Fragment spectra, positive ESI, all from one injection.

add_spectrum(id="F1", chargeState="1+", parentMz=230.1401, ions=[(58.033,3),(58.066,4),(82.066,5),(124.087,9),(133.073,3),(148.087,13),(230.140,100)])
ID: Ion formula C12H16N5+; adduct and structure open. Estimated probability 0.91. It comes off at 8.7 min.
Fragment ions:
- 58.066 C3H8N+
- 82.066 C5H8N+
- 124.087 C6H10N3+
- 148.087 C8H10N3+ loss of C4H6N2
- 230.140 precursor

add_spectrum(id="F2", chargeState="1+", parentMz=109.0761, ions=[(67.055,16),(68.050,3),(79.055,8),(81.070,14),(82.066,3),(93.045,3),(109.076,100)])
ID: C6H9N2+; most likely C6H8N2 as [M+H]+. No structure assigned. Estimated probability 0.99. It comes off at 11.3 min.
Fragment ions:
- 67.055 C5H7+ loss of CH2N2
- 68.050 C4H6N+ loss of C2H3N
- 82.066 C5H8N+ loss of HCN
- 93.045 C5H5N2+ loss of CH4
- 109.076 precursor
Structure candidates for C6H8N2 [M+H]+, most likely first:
- 2,6-dimethylpyrazine, Cc1cncc(C)n1: 0.14
- 2,5-dimethylpyrazine, Cc1cnc(C)cn1: 0.05
- none of these: 0.81

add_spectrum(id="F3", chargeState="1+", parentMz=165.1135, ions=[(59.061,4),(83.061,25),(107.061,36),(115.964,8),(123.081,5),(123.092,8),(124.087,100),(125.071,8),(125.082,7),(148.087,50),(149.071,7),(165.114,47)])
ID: Ion formula C8H13N4+; adduct and structure open. Estimated probability 1.00. It comes off at 11.8 min.
Fragment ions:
- 59.061 C2H7N2+
- 83.061 C4H7N2+ loss of C4H6N2
- 107.061 C6H7N2+ loss of C2H6N2
- 123.092 C7H11N2+ loss of CH2N2
- 124.087 C6H10N3+ loss of C2H3N
- 125.082 C5H9N4+ loss of C3H4
- 148.087 C8H10N3+ loss of NH3
- 165.114 precursor

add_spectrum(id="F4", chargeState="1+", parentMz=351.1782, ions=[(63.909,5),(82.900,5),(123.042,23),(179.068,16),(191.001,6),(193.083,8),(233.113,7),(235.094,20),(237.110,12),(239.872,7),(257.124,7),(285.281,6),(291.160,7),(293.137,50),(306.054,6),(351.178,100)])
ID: C17H28NaO6+; most likely C17H28O6 as [M+Na]+. No structure assigned. Estimated probability 0.91. It comes off at 8.7 min.
Fragment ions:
- 123.042 C5H8NaO2+
- 179.068 C8H12NaO3+
- 193.083 C9H14NaO3+
- 235.094 C11H16NaO4+
- 237.110 C11H18NaO4+
- 291.160 C17H23O4+ loss of H5NaO2
- 293.137 C14H22NaO5+ loss of C3H6O
- 351.178 precursor
Structure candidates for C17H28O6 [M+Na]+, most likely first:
- CC(=O)OC1C2OC(C)(C)OC2CCC12OC(C)(C)OC2(C)C: 0.12
- CC(C)C=CC1(O)C(C2COC(C)(C)O2)OC2OC(C)(C)OC21: 0.05
- none of these: 0.83

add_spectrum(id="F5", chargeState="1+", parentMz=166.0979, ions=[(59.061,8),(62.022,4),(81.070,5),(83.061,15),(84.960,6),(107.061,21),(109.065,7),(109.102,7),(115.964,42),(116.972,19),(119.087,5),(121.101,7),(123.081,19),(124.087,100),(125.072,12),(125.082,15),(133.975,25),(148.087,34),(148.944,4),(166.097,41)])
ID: C8H12N3O+; most likely C8H11N3O as [M+H]+. No structure assigned. Estimated probability 0.93. It comes off at 8.8 min.
Fragment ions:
- 59.061 C2H7N2+
- 81.070 C6H9+ loss of C2H3N3O
- 83.061 C4H7N2+ loss of C4H5NO
- 107.061 C6H7N2+ loss of C2H5NO
- 109.065 C7H9O+ loss of CH3N3
- 124.087 C6H10N3+ loss of C2H2O
- 125.072 C6H9N2O+ loss of C2H3N
- 148.087 C8H10N3+ loss of H2O
- 166.097 precursor

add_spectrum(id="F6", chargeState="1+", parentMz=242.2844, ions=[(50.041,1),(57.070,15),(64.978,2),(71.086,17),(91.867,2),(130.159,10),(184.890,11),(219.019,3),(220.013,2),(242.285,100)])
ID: Ion formula C16H36N+; adduct and structure open. Class: Organonitrogen compounds. Estimated probability 1.00. It comes off at 11.8 min.
Fragment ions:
- 57.070 C4H9+
- 71.086 C5H11+
- 130.159 C8H20N+
- 242.285 precursor

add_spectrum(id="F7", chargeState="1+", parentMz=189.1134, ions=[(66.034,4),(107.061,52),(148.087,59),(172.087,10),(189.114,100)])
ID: Ion formula C10H13N4+; adduct and structure open. May be an in-source fragment. Estimated probability 0.99. It comes off at 11.8 min.
Fragment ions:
- 66.034 C4H4N+
- 107.061 C6H7N2+ loss of C4H6N2
- 148.087 C8H10N3+ loss of C2H3N
- 172.087 C10H10N3+ loss of NH3
- 189.114 precursor

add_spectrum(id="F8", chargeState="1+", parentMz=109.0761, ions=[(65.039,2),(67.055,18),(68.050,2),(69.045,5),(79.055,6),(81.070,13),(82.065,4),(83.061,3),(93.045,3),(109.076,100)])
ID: C6H9N2+; most likely C6H8N2 as [M+H]+. No structure assigned. Estimated probability 0.99. It comes off at 10.5 min.
Fragment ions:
- 65.039 C5H5+ loss of CH4N2
- 67.055 C5H7+ loss of CH2N2
- 68.050 C4H6N+ loss of C2H3N
- 69.045 C3H5N2+ loss of C3H4
- 82.065 C5H8N+ loss of HCN
- 83.061 C4H7N2+ loss of C2H2
- 93.045 C5H5N2+ loss of CH4
- 109.076 precursor
Structure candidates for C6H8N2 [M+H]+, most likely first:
- 2,6-dimethylpyrazine, Cc1cncc(C)n1: 0.14
- 2,5-dimethylpyrazine, Cc1cnc(C)cn1: 0.05
- none of these: 0.81

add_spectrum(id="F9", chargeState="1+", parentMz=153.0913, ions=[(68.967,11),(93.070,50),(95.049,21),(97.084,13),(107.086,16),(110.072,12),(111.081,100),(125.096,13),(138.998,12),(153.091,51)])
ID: Ion formula C9H13O2+; adduct and structure open. Estimated probability 1.00. It comes off at 9.2 min.
Fragment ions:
- 93.070 C7H9+ loss of C2H4O2
- 95.049 C6H7O+ loss of C3H6O
- 107.086 C8H11+ loss of CH2O2
- 111.081 C7H11O+ loss of C2H2O
- 125.096 C8H13O+ loss of CO
- 153.091 precursor

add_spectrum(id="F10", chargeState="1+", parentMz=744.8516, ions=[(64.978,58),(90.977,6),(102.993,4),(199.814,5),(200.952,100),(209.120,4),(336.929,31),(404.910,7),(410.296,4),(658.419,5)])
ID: No annotation. It comes off at 11.9 min.

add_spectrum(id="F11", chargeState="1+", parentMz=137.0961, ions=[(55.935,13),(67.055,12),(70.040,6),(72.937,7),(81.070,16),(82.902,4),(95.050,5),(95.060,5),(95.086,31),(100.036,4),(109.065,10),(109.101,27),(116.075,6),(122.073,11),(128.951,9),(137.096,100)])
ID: Ion formula C9H13O+; adduct and structure open. Estimated probability 1.00. It comes off at 8.4 min.
Fragment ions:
- 67.055 C5H7+ loss of C4H6O
- 81.070 C6H9+ loss of C3H4O
- 95.050 C6H7O+ loss of C3H6
- 95.086 C7H11+ loss of C2H2O
- 109.065 C7H9O+ loss of C2H4
- 109.101 C8H13+ loss of CO
- 122.073 C8H10O+•
- 137.096 precursor

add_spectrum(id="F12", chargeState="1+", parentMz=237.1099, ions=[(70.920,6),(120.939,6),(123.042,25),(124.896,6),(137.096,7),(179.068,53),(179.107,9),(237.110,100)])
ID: Ion formula C11H18NaO4+; adduct and structure open. Estimated probability 0.98. It comes off at 8.9 min.
Fragment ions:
- 123.042 C5H8NaO2+
- 137.096 C9H13O+
- 179.068 C8H12NaO3+ loss of C3H6O
- 179.107 C11H15O2+ loss of H3NaO2
- 237.110 precursor

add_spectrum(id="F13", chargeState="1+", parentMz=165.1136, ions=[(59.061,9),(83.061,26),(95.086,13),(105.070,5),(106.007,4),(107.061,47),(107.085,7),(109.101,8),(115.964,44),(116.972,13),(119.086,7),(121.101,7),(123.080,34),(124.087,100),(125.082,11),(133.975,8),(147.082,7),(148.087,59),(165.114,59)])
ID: Ion formula C8H13N4+; adduct and structure open. Estimated probability 1.00. It comes off at 8.9 min.
Fragment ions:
- 59.061 C2H7N2+
- 83.061 C4H7N2+ loss of C4H6N2
- 107.061 C6H7N2+ loss of C2H6N2
- 124.087 C6H10N3+ loss of C2H3N
- 125.082 C5H9N4+ loss of C3H4
- 148.087 C8H10N3+ loss of NH3
- 165.114 precursor

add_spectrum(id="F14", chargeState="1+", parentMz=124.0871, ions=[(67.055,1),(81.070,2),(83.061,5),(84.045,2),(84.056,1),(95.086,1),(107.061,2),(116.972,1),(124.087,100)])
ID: Ion formula C6H10N3+; adduct and structure open. Class: Diazines. Estimated probability 1.00. It comes off at 9.1 min.
Fragment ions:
- 67.055 C5H7+ loss of CH3N3
- 83.061 C4H7N2+ loss of C2H3N
- 84.056 C3H6N3+ loss of C3H4
- 107.061 C6H7N2+ loss of NH3
- 124.087 precursor

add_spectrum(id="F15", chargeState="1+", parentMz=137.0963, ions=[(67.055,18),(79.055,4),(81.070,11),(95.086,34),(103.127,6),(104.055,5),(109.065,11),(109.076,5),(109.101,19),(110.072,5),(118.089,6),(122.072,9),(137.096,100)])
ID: Ion formula C9H13O+; adduct and structure open. Estimated probability 1.00. It comes off at 9.5 min.
Fragment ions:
- 67.055 C5H7+ loss of C4H6O
- 79.055 C6H7+ loss of C3H6O
- 81.070 C6H9+ loss of C3H4O
- 95.086 C7H11+ loss of C2H2O
- 109.065 C7H9O+ loss of C2H4
- 109.101 C8H13+ loss of CO
- 122.072 C8H10O+•
- 137.096 precursor
Structure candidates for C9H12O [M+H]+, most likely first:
- 4-Ethyl-2-methylphenol, CCc1ccc(O)c(C)c1: 0.05
- 2-Ethyl-6-methylphenol, CCc1cccc(C)c1O: 0.04
- Cc1ccc(C(C)O)cc1: 0.04
- 2-Ethyl-4-methylphenol, CCc1cc(C)ccc1O: 0.03
- none of these: 0.84

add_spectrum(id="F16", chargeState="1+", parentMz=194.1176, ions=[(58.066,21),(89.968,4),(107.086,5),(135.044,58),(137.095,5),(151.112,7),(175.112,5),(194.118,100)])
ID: C11H16NO2+; most likely C11H15NO2 as [M+H]+. No structure assigned. Estimated probability 0.95. It comes off at 9.2 min.
Fragment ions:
- 58.066 C3H8N+
- 107.086 C8H11+ loss of C3H5NO2
- 135.044 C8H7O2+ loss of C3H9N
- 137.095 C9H13O+ loss of C2H3NO
- 151.112 C10H15O+ loss of HNCO
- 194.118 precursor

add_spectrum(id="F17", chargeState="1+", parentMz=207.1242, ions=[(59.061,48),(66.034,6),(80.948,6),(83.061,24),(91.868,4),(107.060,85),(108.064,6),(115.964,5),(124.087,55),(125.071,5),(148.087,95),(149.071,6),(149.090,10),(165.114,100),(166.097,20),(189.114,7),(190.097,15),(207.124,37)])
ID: Ion formula C10H15N4O+; adduct and structure open. Estimated probability 0.99. It comes off at 11.8 min.
Fragment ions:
- 59.061 C2H7N2+
- 66.034 C4H4N+
- 83.061 C4H7N2+
- 107.060 C6H7N2+
- 124.087 C6H10N3+ loss of C4H5NO
- 125.071 C6H9N2O+ loss of C4H6N2
- 148.087 C8H10N3+ loss of C2H5NO
- 149.071 C8H9N2O+ loss of C2H6N2
- 165.114 C8H13N4+ loss of C2H2O
- 166.097 C8H12N3O+ loss of C2H3N
- 189.114 C10H13N4+ loss of H2O
- 190.097 C10H12N3O+ loss of NH3
- 207.124 precursor

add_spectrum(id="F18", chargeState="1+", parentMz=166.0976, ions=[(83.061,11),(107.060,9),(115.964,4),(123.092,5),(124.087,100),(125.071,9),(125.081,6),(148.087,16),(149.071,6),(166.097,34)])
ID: Ion formula C8H12N3O+; adduct and structure open. Estimated probability 0.99. It comes off at 11.8 min.
Fragment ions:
- 83.061 C4H7N2+ loss of C4H5NO
- 107.060 C6H7N2+ loss of C2H5NO
- 123.092 C7H11N2+ loss of HNCO
- 124.087 C6H10N3+ loss of C2H2O
- 125.071 C6H9N2O+ loss of C2H3N
- 148.087 C8H10N3+ loss of H2O
- 149.071 C8H9N2O+ loss of NH3
- 166.097 precursor

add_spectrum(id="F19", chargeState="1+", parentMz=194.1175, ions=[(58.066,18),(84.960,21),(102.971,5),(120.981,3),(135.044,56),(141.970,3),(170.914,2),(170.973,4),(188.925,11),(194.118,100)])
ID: Ion formula C11H16NO2+; adduct and structure open. Estimated probability 1.00. It comes off at 12.3 min.
Fragment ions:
- 58.066 C3H8N+
- 135.044 C8H7O2+ loss of C3H9N
- 194.118 precursor
Structure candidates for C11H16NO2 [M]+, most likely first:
- (4-carboxyphenyl)methyl-trimethylazanium, C[N+](C)(C)Cc1ccc(C(=O)O)cc1: 0.32
- (3-carboxyphenyl)methyl-trimethylazanium, C[N+](C)(C)Cc1cccc(C(=O)O)c1: 0.05
- none of these: 0.63

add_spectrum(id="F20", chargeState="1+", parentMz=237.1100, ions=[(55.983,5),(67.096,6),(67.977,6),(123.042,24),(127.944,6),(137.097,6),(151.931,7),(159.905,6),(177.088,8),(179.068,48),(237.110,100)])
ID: Ion formula C11H18NaO4+; adduct and structure open. Estimated probability 0.97. It comes off at 8.4 min.
Fragment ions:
- 123.042 C5H8NaO2+
- 137.097 C9H13O+
- 177.088 C9H14NaO2+ loss of C2H4O2
- 179.068 C8H12NaO3+ loss of C3H6O
- 237.110 precursor

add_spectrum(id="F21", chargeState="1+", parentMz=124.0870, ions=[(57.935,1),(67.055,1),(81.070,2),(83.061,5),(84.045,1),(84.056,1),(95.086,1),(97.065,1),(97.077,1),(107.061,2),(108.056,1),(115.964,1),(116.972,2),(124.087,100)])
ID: Ion formula C6H10N3+; adduct and structure open. Class: Diazines. May be an in-source fragment. Estimated probability 1.00. It comes off at 8.6 min.
Fragment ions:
- 67.055 C5H7+ loss of CH3N3
- 83.061 C4H7N2+ loss of C2H3N
- 84.056 C3H6N3+ loss of C3H4
- 97.077 C5H9N2+ loss of HCN
- 107.061 C6H7N2+ loss of NH3
- 108.056 C5H6N3+ loss of CH4
- 124.087 precursor

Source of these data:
MS platform: Q Exactive
Study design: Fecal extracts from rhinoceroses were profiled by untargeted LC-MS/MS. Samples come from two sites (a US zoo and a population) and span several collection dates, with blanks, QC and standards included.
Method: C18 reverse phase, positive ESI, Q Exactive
Run type: blank
Data set: SD Zoo - Rhino fecal samples 2019
Repository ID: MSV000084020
